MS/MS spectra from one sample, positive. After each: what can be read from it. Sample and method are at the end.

{"Title": "F1", "Precursor": 297.2055, "PrecursorCharge": "1+", "peaks": [[265.1800, 814, "C16H25O3+ loss of CH4O"], [205.1582, 577, "C14H21O+ loss of C3H8O3"], [187.1480, 1000, "C14H19+"], [149.0962, 399, "C10H13O+"], [147.1170, 360, "C11H15+"], [145.1013, 458, "C11H13+"], [135.1169, 353, "C10H15+"], [131.0856, 567, "C10H11+"], [123.0805, 300, "C8H11O+"], [121.1014, 857, "C9H13+"], [119.0858, 342, "C9H11+"], [109.1012, 524, "C8H13+"], [107.0857, 803, "C8H11+"], [105.0699, 306, "C8H9+"], [95.0857, 584, "C7H11+"], [93.0701, 494, "C7H9+"], [81.0702, 522, "C6H9+"], [79.0544, 303, "C6H7+"]]}
Result: Best ion formula, uncertain: C17H29O4+. Estimated probability 0.79. Observed at 8.7 min.

{"Title": "F2", "Precursor": 674.5052, "PrecursorCharge": "1+", "peaks": [[459.2806, 226, "C20H43O11+"], [448.3509, 36], [447.3478, 103], [283.1754, 34], [233.1750, 137, "C12H25O4+"], [221.1391, 39], [177.1124, 195, "C8H17O4+"], [175.1331, 354, "C9H19O3+"], [145.0860, 31], [133.0860, 703, "C6H13O3+"], [131.0703, 99, "C6H11O3+"], [117.0911, 951, "C6H13O2+"], [115.0755, 133, "C6H11O2+"], [101.0960, 44, "C6H13O+"], [99.0804, 47, "C6H11O+"], [89.0598, 1000, "C4H9O2+"], [87.0442, 98, "C4H7O2+"]]}
Result: Likely formula C33H68O12 ([M+NH4]+, ion C33H72NO12+). Estimated probability 0.95. Observed at 9.6 min.
Ranked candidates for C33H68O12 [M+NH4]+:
- 0.15 CCCCCCCCOCC(C)OCC(C)OCC(C)OCCOCCOCCOCCOCCOCCOCCOCCO (in silico)
- 0.85 not listed

{"Title": "F3", "Precursor": 324.2168, "PrecursorCharge": "1+", "peaks": [[324.2197, 142, "C18H30NO4+ precursor"], [274.1801, 1000, "C17H24NO2+ loss of CH6O2"], [256.1696, 167, "C17H22NO+ loss of CH8O3"], [246.1853, 297, "C16H24NO+ loss of C2H6O3"], [176.1069, 161, "C11H14NO+"], [164.1072, 119, "C10H14NO+"], [162.0915, 584, "C10H12NO+"], [161.0837, 105, "C10H11NO+•"], [150.0915, 160, "C9H12NO+"], [148.0759, 365, "C9H10NO+"], [138.0914, 118, "C8H12NO+"], [136.0758, 722, "C8H10NO+"], [134.0964, 94, "C9H12N+"], [133.1012, 97, "C10H13+"], [124.0758, 741, "C7H10NO+"], [110.0602, 150, "C6H8NO+"], [93.0700, 96, "C7H9+"], [81.0701, 132, "C6H9+"]]}
Result: Composition C18H30NO4+; not identified further. Estimated probability 1.00. Observed at 10.0 min.

{"Title": "F4", "Precursor": 203.1796, "PrecursorCharge": "1+", "peaks": [[203.1797, 481, "C15H23+ precursor"], [161.1327, 142, "C12H17+ loss of C3H6"], [160.1249, 39], [147.1169, 169, "C11H15+ loss of C4H8"], [133.1012, 174, "C10H13+ loss of C5H10"], [121.1013, 1000, "C9H13+ loss of C6H10"], [119.0856, 161, "C9H11+ loss of C6H12"], [109.1014, 67, "C8H13+ loss of C7H10"], [107.0857, 63, "C8H11+ loss of C7H12"], [105.0700, 107, "C8H9+ loss of C7H14"], [95.0856, 92, "C7H11+"], [93.0700, 98, "C7H9+"], [91.0545, 32], [79.0545, 47, "C6H7+"]]}
Result: Composition C15H23+; not identified further. Estimated probability 1.00. Observed at 8.9 min.

{"Title": "F5", "Precursor": 969.5418, "PrecursorCharge": "1+", "peaks": [[231.1748, 731, "C16H23O+"], [213.1640, 1000, "C16H21+"], [203.1802, 177, "C15H23+"], [171.1172, 366, "C13H15+"], [157.1015, 218, "C12H13+"], [149.0959, 140, "C10H13O+"], [147.1170, 728, "C11H15+"], [145.1014, 341, "C11H13+"], [135.1169, 290, "C10H15+"], [133.1013, 891, "C10H13+"], [131.0858, 448, "C10H11+"], [121.1013, 446, "C9H13+"], [119.0856, 374, "C9H11+"], [107.0856, 156, "C8H11+"], [105.0699, 290, "C8H9+"], [93.0701, 212, "C7H9+"], [91.0543, 385, "C7H7+"], [81.0700, 205, "C6H9+"]]}
Result: Composition C50H81O18+; not identified further. Estimated probability 0.94. Observed at 9.3 min.

{"Title": "F6", "Precursor": 310.2006, "PrecursorCharge": "1+", "peaks": [[274.1800, 993, "C17H24NO2+ loss of 2 H2O"], [256.1696, 188, "C17H22NO+ loss of 3 H2O"], [246.1853, 351, "C16H24NO+ loss of CH2O2 + H2O"], [190.1225, 96, "C12H16NO+"], [176.1071, 210, "C11H14NO+"], [164.1071, 153, "C10H14NO+"], [162.0915, 717, "C10H12NO+"], [161.0838, 116, "C10H11NO+•"], [150.0915, 210, "C9H12NO+"], [148.0758, 455, "C9H10NO+"], [138.0914, 154, "C8H12NO+"], [136.0758, 1000, "C8H10NO+"], [134.0965, 143, "C9H12N+"], [124.0758, 966, "C7H10NO+"], [110.0602, 187, "C6H8NO+"], [109.1013, 111, "C8H13+"], [91.0543, 84, "C7H7+"], [81.0701, 123, "C6H9+"]]}
Result: Likely formula C17H27NO4 ([M+H]+, ion C17H28NO4+). Estimated probability 0.77. Observed at 9.0 min.

{"Title": "F7", "Precursor": 627.2819, "PrecursorCharge": "1+", "peaks": [[506.2288, 477, "C28H32N3O6+"], [505.2210, 68], [504.2133, 1000, "C28H30N3O6+"], [474.2027, 106, "C27H28N3O5+"], [387.1944, 64], [369.1451, 108, "C20H21N2O5+"], [367.1294, 247, "C20H19N2O5+"], [357.1450, 121, "C19H21N2O5+"], [355.1295, 99, "C19H19N2O5+"], [337.1182, 416, "C19H17N2O4+"], [335.1027, 108, "C19H15N2O4+"], [309.1228, 60, "C18H17N2O3+"], [307.1073, 95, "C18H15N2O3+"], [291.1124, 71, "C18H15N2O2+"], [279.1126, 114, "C17H15N2O2+"], [263.1178, 82, "C17H15N2O+"], [250.1101, 94], [150.0915, 226, "C9H12NO+"]]}
Result: Likely formula C35H38N4O7 ([M+H]+, ion C35H39N4O7+). Likely class: Tetrapyrroles and derivatives. Estimated probability 0.97. Observed at 9.2 min.

{"Title": "F8", "Precursor": 310.2007, "PrecursorCharge": "1+", "peaks": [[292.1905, 243, "C17H26NO3+ loss of H2O"], [274.1801, 612, "C17H24NO2+ loss of 2 H2O"], [256.1700, 118, "C17H22NO+ loss of 3 H2O"], [246.1853, 302, "C16H24NO+ loss of CH2O2 + H2O"], [176.1072, 165, "C11H14NO+"], [164.1073, 140, "C10H14NO+"], [162.0916, 604, "C10H12NO+"], [161.0839, 102, "C10H11NO+•"], [150.0916, 167, "C9H12NO+"], [148.0759, 385, "C9H10NO+"], [138.0915, 121, "C8H12NO+"], [136.0758, 962, "C8H10NO+"], [134.0966, 113, "C9H12N+"], [126.0550, 94, "C6H8NO2+"], [124.0758, 1000, "C7H10NO+"], [110.0602, 202, "C6H8NO+"], [109.1013, 92, "C8H13+"], [81.0701, 110, "C6H9+"]]}
Result: Best ion formula, uncertain: C17H28NO4+. Estimated probability 0.77. Observed at 8.6 min.

{"Title": "F9", "Precursor": 385.1988, "PrecursorCharge": "1+", "peaks": [[385.1992, 1000, "C21H30NaO5+ precursor"], [353.1737, 20, "C20H26NaO4+ loss of CH4O"], [344.1342, 48], [299.1621, 106, "C17H24NaO3+ loss of C4H6O2"], [221.1539, 26, "C14H21O2+"], [145.1010, 18, "C11H13+"], [133.1010, 19, "C10H13+"], [123.0802, 20, "C8H11O+"], [121.1012, 19, "C9H13+"], [119.0856, 24, "C9H11+"], [109.1012, 30, "C8H13+"], [107.0856, 18, "C8H11+"], [105.0701, 25, "C8H9+"], [97.0647, 21, "C6H9O+"], [95.0856, 24, "C7H11+"], [93.0701, 23, "C7H9+"], [91.0545, 21, "C7H7+"], [81.0703, 28, "C6H9+"]]}
Result: Likely formula C21H30O5 ([M+Na]+, ion C21H30NaO5+). Estimated probability 0.98. Observed at 9.9 min.

{"Title": "F10", "Precursor": 357.1447, "PrecursorCharge": "1+", "peaks": [[343.1299, 32], [325.1182, 430, "C18H17N2O4+ loss of CH4O"], [297.1224, 59], [220.0605, 38], [206.0450, 207, "C10H8NO4+"], [188.0344, 1000, "C10H6NO3+"], [150.0916, 69, "C9H12NO+"]]}
Result: Best ion formula, uncertain: C19H21N2O5+. Estimated probability 0.85. Observed at 8.3 min.

{"Title": "F11", "Precursor": 322.2010, "PrecursorCharge": "1+", "peaks": [[322.2025, 169, "C18H28NO4+ precursor"], [304.1905, 155, "C18H26NO3+ loss of H2O"], [206.1540, 31], [190.1228, 91, "C12H16NO+"], [177.1149, 153], [162.0915, 1000, "C10H12NO+"], [160.0760, 43, "C10H10NO+"], [152.1070, 181, "C9H14NO+"], [150.0915, 179, "C9H12NO+"], [125.0961, 96, "C8H13O+"], [122.0966, 35], [119.0856, 61, "C9H11+"], [109.1013, 40, "C8H13+"], [107.0856, 50, "C8H11+"], [97.1012, 101, "C7H13+"], [95.0856, 40, "C7H11+"], [85.0649, 103, "C5H9O+"], [83.0857, 45, "C6H11+"]]}
Result: Composition C18H28NO4+; not identified further. Estimated probability 0.99. Observed at 10.0 min.

{"Title": "F12", "Precursor": 478.2932, "PrecursorCharge": "1+", "peaks": [[432.1331, 111], [414.1252, 284], [337.2738, 1000, "C21H37O3+"], [259.1533, 332], [203.1277, 187, "C10H19O4+"], [189.1129, 90, "C9H17O4+"], [135.0804, 91, "C9H11O+"], [131.0862, 80, "C10H11+"], [125.0964, 266, "C8H13O+"], [109.1007, 98, "C8H13+"], [107.0855, 203, "C8H11+"], [105.0699, 92, "C8H9+"], [101.0599, 180, "C5H9O2+"], [97.1013, 102, "C7H13+"], [95.0857, 193, "C7H11+"], [93.0701, 109, "C7H9+"], [81.0700, 297, "C6H9+"], [79.0546, 86, "C6H7+"]]}
Result: [M+H]+ of LPE 18:2, C23H44NO7P (rule-based lipid annotation). Observed at 10.0 min.

{"Title": "F13", "Precursor": 336.2167, "PrecursorCharge": "1+", "peaks": [[318.2064, 1000, "C19H28NO3+ loss of H2O"], [190.1230, 232, "C12H16NO+"], [177.1150, 265], [162.0916, 838, "C10H12NO+"], [160.0756, 151, "C10H10NO+"], [152.1070, 124, "C9H14NO+"], [150.0915, 681, "C9H12NO+"], [137.0961, 440, "C9H13O+"], [125.0963, 201, "C8H13O+"], [122.0962, 165, "C8H12N+"], [119.0857, 543, "C9H11+"], [109.1011, 170, "C8H13+"], [107.0857, 170, "C8H11+"], [105.0700, 142, "C8H9+"], [97.1012, 295, "C7H13+"], [95.0857, 172, "C7H11+"], [93.0701, 156, "C7H9+"], [91.0543, 210, "C7H7+"]]}
Result: Likely formula C19H29NO4 ([M+H]+, ion C19H30NO4+). Estimated probability 0.94. Observed at 10.7 min.

{"Title": "F14", "Precursor": 350.2329, "PrecursorCharge": "1+", "peaks": [[350.2339, 93, "C20H32NO4+ precursor"], [332.2220, 98, "C20H30NO3+ loss of H2O"], [314.2111, 31], [190.1228, 68, "C12H16NO+"], [177.1149, 131], [162.0915, 1000, "C10H12NO+"], [152.1071, 155, "C9H14NO+"], [150.0915, 241, "C9H12NO+"], [135.1169, 41, "C10H15+"], [122.0965, 39], [107.0855, 47, "C8H11+"], [105.0700, 35], [81.0701, 44, "C6H9+"]]}
Result: Composition C20H32NO4+; not identified further. Estimated probability 0.99. Observed at 10.4 min.

{"Title": "F15", "Precursor": 396.2747, "PrecursorCharge": "1+", "peaks": [[364.2487, 532, "C21H34NO4+ loss of CH4O"], [346.2380, 220, "C21H32NO3+ loss of CH6O2"], [336.2532, 176, "C20H34NO3+ loss of C2H4O2"], [332.2220, 507, "C20H30NO3+ loss of C2H8O2"], [314.2110, 157, "C20H28NO2+ loss of C2H10O3"], [304.2267, 140, "C19H30NO2+ loss of C3H8O3"], [176.1071, 1000, "C11H14NO+"], [153.0911, 223, "C9H13O2+"], [149.0963, 118, "C10H13O+"], [148.1121, 103, "C10H14N+"], [148.0758, 361, "C9H10NO+"], [139.1118, 264, "C9H15O+"], [138.0914, 94, "C8H12NO+"], [134.0601, 236, "C8H8NO+"], [121.1012, 185, "C9H13+"], [111.0441, 195, "C6H7O2+"], [93.0700, 106, "C7H9+"], [81.0701, 92, "C6H9+"]]}
Result: Likely formula C22H37NO5 ([M+H]+, ion C22H38NO5+). Estimated probability 0.85. Observed at 10.5 min.

{"Title": "F16", "Precursor": 377.2324, "PrecursorCharge": "1+", "peaks": [[377.2290, 372, "C22H33O5+ precursor"], [189.1274, 455, "C13H17O+"], [161.1328, 675, "C12H17+"], [147.1169, 337, "C11H15+"], [145.1014, 270, "C11H13+"], [143.0857, 229, "C11H11+"], [133.1012, 351, "C10H13+"], [129.0699, 293, "C10H9+"], [123.0805, 500, "C8H11O+"], [119.0857, 1000, "C9H11+"], [111.0807, 272, "C7H11O+"], [105.0701, 696, "C8H9+"], [101.0599, 321], [95.0856, 451, "C7H11+"], [93.0700, 316, "C7H9+"], [91.0543, 887, "C7H7+"], [81.0701, 406, "C6H9+"], [79.0544, 313, "C6H7+"]]}
Result: Level 3: related to the [M+H]+ ion of 3-HYDROXY-4-(SUCCIN-2-YL)-CARYOLANE delta-LACTONE, CC12CCC3C(CC3(C)C)C3(C1)OC(=O)CC(C(=O)O)C3CC2, with +C3H4O (+56.0262 Da). That gives C22H32O5 ([M+H]+). The link is tentative. Observed at 10.5 min.

{"Title": "F17", "Precursor": 481.1970, "PrecursorCharge": "1+", "peaks": [[463.1858, 65, "C26H27N2O6+ loss of H2O"], [449.1689, 33], [435.1905, 195, "C25H27N2O5+ loss of CH2O2"], [431.1611, 65, "C25H23N2O5+ loss of CH6O2"], [421.1759, 54, "C24H25N2O5+ loss of C2H4O2"], [407.1985, 53], [344.1137, 129, "C18H18NO6+"], [332.1140, 34], [326.1023, 88, "C18H16NO5+"], [284.0903, 80], [272.0920, 51, "C15H14NO4+"], [270.0746, 65], [150.0915, 1000, "C9H12NO+"], [122.0966, 42, "C8H12N+"], [108.0809, 44, "C7H10N+"]]}
Result: Likely formula C26H28N2O7 ([M+H]+, ion C26H29N2O7+). Estimated probability 0.88. Observed at 8.2 min.

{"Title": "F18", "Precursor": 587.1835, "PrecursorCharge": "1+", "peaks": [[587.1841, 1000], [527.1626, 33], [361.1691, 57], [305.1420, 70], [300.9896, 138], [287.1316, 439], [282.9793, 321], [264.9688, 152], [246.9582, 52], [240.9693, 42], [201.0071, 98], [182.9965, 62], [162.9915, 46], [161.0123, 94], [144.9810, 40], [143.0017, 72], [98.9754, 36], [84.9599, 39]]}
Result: Unknown. Observed at 8.6 min.

{"Title": "F19", "Precursor": 219.1746, "PrecursorCharge": "1+", "peaks": [[219.1749, 530, "C15H23O+ precursor"], [201.1638, 89, "C15H21+ loss of H2O"], [163.1119, 48, "C11H15O+ loss of C4H8"], [161.1326, 52, "C12H17+ loss of C3H6O"], [159.1171, 66, "C12H15+ loss of C3H8O"], [149.0963, 39], [145.1013, 67, "C11H13+ loss of C4H10O"], [135.0804, 70, "C9H11O+ loss of C6H12"], [133.1013, 44, "C10H13+ loss of C5H10O"], [121.1011, 42, "C9H13+ loss of C6H10O"], [121.0649, 1000, "C8H9O+ loss of C7H14"], [119.0856, 48, "C9H11+"], [107.0855, 41, "C8H11+"], [107.0492, 281, "C7H7O+"], [105.0700, 47, "C8H9+"], [95.0857, 54, "C7H11+"], [93.0699, 58, "C7H9+"], [81.0700, 54, "C6H9+"]]}
Result: Composition C15H23O+; not identified further. Estimated probability 1.00. Observed at 10.5 min.

{"Title": "F20", "Precursor": 382.2589, "PrecursorCharge": "1+", "peaks": [[350.2329, 405, "C20H32NO4+ loss of CH4O"], [332.2219, 313, "C20H30NO3+ loss of CH6O2"], [322.2375, 66, "C19H32NO3+ loss of C2H4O2"], [304.2267, 74, "C19H30NO2+ loss of C2H6O3"], [176.1071, 1000, "C11H14NO+"], [167.1068, 67, "C10H15O2+"], [158.0965, 55, "C11H12N+"], [153.0911, 271, "C9H13O2+"], [151.1118, 60, "C10H15O+"], [149.0962, 65, "C10H13O+"], [148.1121, 115, "C10H14N+"], [148.0757, 422, "C9H10NO+"], [139.1118, 250, "C9H15O+"], [134.0600, 269, "C8H8NO+"], [121.1012, 164, "C9H13+"], [111.0441, 230, "C6H7O2+"], [93.0699, 90, "C7H9+"], [81.0701, 77, "C6H9+"]]}
Result: Composition C21H36NO5+; not identified further. Estimated probability 0.99. Observed at 9.7 min.

{"Title": "F21", "Precursor": 307.2261, "PrecursorCharge": "1+", "peaks": [[307.2259, 1000, "C19H31O3+ precursor"], [289.2162, 200, "C19H29O2+ loss of H2O"], [215.1800, 511, "C16H23+ loss of C3H8O3"], [173.1328, 184, "C13H17+"], [159.1166, 231, "C12H15+"], [149.1325, 344, "C11H17+"], [145.1011, 188, "C11H13+"], [135.1169, 304, "C10H15+"], [133.1012, 238, "C10H13+"], [131.0857, 216, "C10H11+"], [129.0547, 223, "C6H9O3+"], [121.1013, 418, "C9H13+"], [109.1013, 390, "C8H13+"], [107.0856, 369, "C8H11+"], [95.0857, 396, "C7H11+"], [93.0700, 379, "C7H9+"], [81.0701, 502, "C6H9+"], [79.0545, 227, "C6H7+"]]}
Result: Composition C19H31O3+; not identified further. Estimated probability 1.00. Observed at 9.5 min.

{"Title": "F22", "Precursor": 368.2433, "PrecursorCharge": "1+", "peaks": [[350.2331, 271, "C20H32NO4+ loss of H2O"], [332.2220, 372, "C20H30NO3+ loss of 2 H2O"], [314.2106, 78, "C20H28NO2+ loss of 3 H2O"], [276.1956, 124, "C17H26NO2+ loss of C3H8O3"], [176.1071, 1000, "C11H14NO+"], [166.1228, 67, "C10H16NO+"], [153.0911, 565, "C9H13O2+"], [149.0961, 133, "C10H13O+"], [148.1120, 94, "C10H14N+"], [148.0757, 400, "C9H10NO+"], [139.1118, 283, "C9H15O+"], [137.0600, 74, "C8H9O2+"], [134.0601, 234, "C8H8NO+"], [121.1012, 180, "C9H13+"], [111.0441, 359, "C6H7O2+"], [95.0856, 62, "C7H11+"], [93.0699, 134, "C7H9+"], [81.0701, 145, "C6H9+"]]}
Result: Composition C20H34NO5+; not identified further. Estimated probability 1.00. Observed at 8.5 min.

{"Title": "F23", "Precursor": 361.2376, "PrecursorCharge": "1+", "peaks": [[361.2365, 562, "C22H33O4+ precursor"], [329.2111, 239, "C21H29O3+ loss of CH4O"], [197.1172, 282, "C11H17O3+"], [171.1017, 560, "C9H15O3+"], [165.0912, 276, "C10H13O2+"], [149.0963, 457, "C10H13O+"], [147.0806, 359, "C10H11O+"], [145.0862, 599, "C7H13O3+"], [131.0856, 701, "C10H11+"], [129.0183, 377, "C5H5O4+"], [123.0804, 463, "C8H11O+"], [121.1013, 825, "C9H13+"], [119.0856, 427, "C9H11+"], [105.0700, 569, "C8H9+"], [97.0649, 623, "C6H9O+"], [93.0700, 895, "C7H9+"], [91.0543, 1000, "C7H7+"], [79.0544, 491, "C6H7+"]]}
Result: Composition C22H33O4+; not identified further. Estimated probability 1.00. Observed at 10.5 min.

{"Title": "F24", "Precursor": 652.2903, "PrecursorCharge": "1+", "peaks": [[620.2609, 192], [505.2368, 926, "C26H37N2O6S+"], [487.2262, 590, "C26H35N2O5S+"], [402.2104, 401, "C23H32NO3S+"], [308.0905, 174, "C10H18N3O6S+"], [233.0595, 1000], [198.0589, 271, "C9H12NO2S+"], [187.0538, 155], [179.0487, 758], [166.0324, 348, "C8H8NOS+"], [162.0220, 612, "C5H8NO3S+"], [147.1170, 162, "C11H15+"], [144.0116, 155, "C5H6NO2S+"], [133.1013, 154, "C10H13+"], [119.0856, 228, "C9H11+"], [105.0698, 196, "C8H9+"], [91.0543, 241, "C7H7+"], [76.0218, 360, "C2H6NS+"]]}
Result: Likely formula C31H45N3O10S ([M+H]+, ion C31H46N3O10S+). Likely class: Carboxylic acids and derivatives. Estimated probability 0.91. Observed at 8.8 min.

{"Title": "F25", "Precursor": 203.1800, "PrecursorCharge": "1+", "peaks": [[203.1796, 1000, "C15H23+ precursor"], [175.1481, 31, "C13H19+ loss of C2H4"], [161.1326, 96, "C12H17+ loss of C3H6"], [159.1170, 38, "C12H15+ loss of C3H8"], [147.1170, 168, "C11H15+ loss of C4H8"], [135.1168, 164, "C10H15+ loss of C5H8"], [133.1012, 147, "C10H13+ loss of C5H10"], [121.1012, 674, "C9H13+ loss of C6H10"], [119.0856, 134, "C9H11+ loss of C6H12"], [109.1013, 94, "C8H13+ loss of C7H10"], [107.0856, 160, "C8H11+ loss of C7H12"], [105.0700, 100, "C8H9+ loss of C7H14"], [95.0856, 131, "C7H11+"], [93.0700, 122, "C7H9+"], [91.0542, 67, "C7H7+"], [83.0857, 59, "C6H11+"], [81.0701, 92, "C6H9+"], [79.0544, 72, "C6H7+"]]}
Result: Composition C15H23+; not identified further. Estimated probability 1.00. Observed at 9.3 min.

{"Title": "F26", "Precursor": 399.2144, "PrecursorCharge": "1+", "peaks": [[399.2148, 996, "C22H32NaO5+ precursor"], [367.1885, 1000, "C21H28NaO4+ loss of CH4O"], [358.1512, 74], [335.1618, 88], [257.1124, 42], [187.0706, 46], [143.1069, 45, "C8H15O2+"]]}
Result: Likely formula C22H32O5 ([M+Na]+, ion C22H32NaO5+). Estimated probability 0.97. Observed at 10.3 min.

{"Title": "F27", "Precursor": 319.2266, "PrecursorCharge": "1+", "peaks": [[319.2266, 105, "C20H31O3+ precursor"], [301.2158, 1000, "C20H29O2+ loss of H2O"], [283.2053, 105, "C20H27O+ loss of 2 H2O"], [245.1537, 120, "C16H21O2+ loss of C4H10O"], [233.1538, 86, "C15H21O2+ loss of C5H10O"], [207.1381, 176], [189.1275, 57, "C13H17O+"], [177.0912, 114], [173.1327, 82, "C13H17+"], [159.1170, 62, "C12H15+"], [151.0755, 199], [149.0963, 63, "C10H13O+"], [145.1013, 74, "C11H13+"], [121.1012, 221, "C9H13+"], [119.0856, 60, "C9H11+"], [95.0492, 64, "C6H7O+"], [93.0700, 241, "C7H9+"], [81.0701, 196, "C6H9+"]]}
Result: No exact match. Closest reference: 8-[3-oxo-2-[(E)-pent-2-enyl]cyclopenten-1-yl]octanoic acid, CCC=CCC1=C(CCCCCCCC(=O)O)CCC1=O ([M+H]+ 293.2111), shifted by +26.0157 (+C2H2). So [M+H]+ of C20H30O3. The link is tentative. Observed at 9.8 min.

{"Title": "F28", "Precursor": 225.1852, "PrecursorCharge": "1+", "peaks": [[225.1851, 1000, "C14H25O2+ precursor"], [201.9733, 50], [189.1635, 30, "C14H21+ loss of 2 H2O"], [156.9751, 39], [147.1170, 30, "C11H15+ loss of C3H10O2"], [133.1013, 28], [123.1168, 57, "C9H15+"], [121.1016, 38, "C9H13+"], [119.0860, 40, "C9H11+"], [113.9636, 33], [109.1014, 102, "C8H13+"], [107.0854, 43, "C8H11+"], [105.0696, 28, "C8H9+"], [97.1012, 28, "C7H13+"], [95.0857, 132, "C7H11+"], [93.0698, 46, "C7H9+"], [83.0859, 39, "C6H11+"], [81.0701, 87, "C6H9+"]]}
Result: Composition C14H25O2+; not identified further. Estimated probability 1.00. Observed at 10.3 min.

{"Title": "F29", "Precursor": 257.1900, "PrecursorCharge": "1+", "peaks": [[257.1901, 567, "C18H25O+ precursor"], [197.1326, 318, "C15H17+ loss of C3H8O"], [183.1171, 1000, "C14H15+ loss of C4H10O"], [173.1326, 278, "C13H17+ loss of C5H8O"], [171.1170, 361, "C13H15+ loss of C5H10O"], [169.1013, 335, "C13H13+ loss of C5H12O"], [168.0935, 291, "C13H12+•"], [159.1170, 307, "C12H15+ loss of C6H10O"], [157.1014, 606, "C12H13+"], [155.0857, 256, "C12H11+"], [145.1013, 329, "C11H13+"], [143.0857, 250, "C11H11+"], [133.1013, 351, "C10H13+"], [131.0857, 350, "C10H11+"], [119.0856, 795, "C9H11+"], [109.1013, 285, "C8H13+"], [107.0856, 365, "C8H11+"], [105.0700, 440, "C8H9+"]]}
Result: Composition C18H25O+; not identified further. Estimated probability 1.00. Observed at 10.2 min.

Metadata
Sample origin: Pseudo-nitzschia hasleana
Instrument: Q-Exactive
Sample metadata: extract: filtered (DOM); material: culture dissolved organic matter
Study: Pseudonitzschia Metabolomes
Tags: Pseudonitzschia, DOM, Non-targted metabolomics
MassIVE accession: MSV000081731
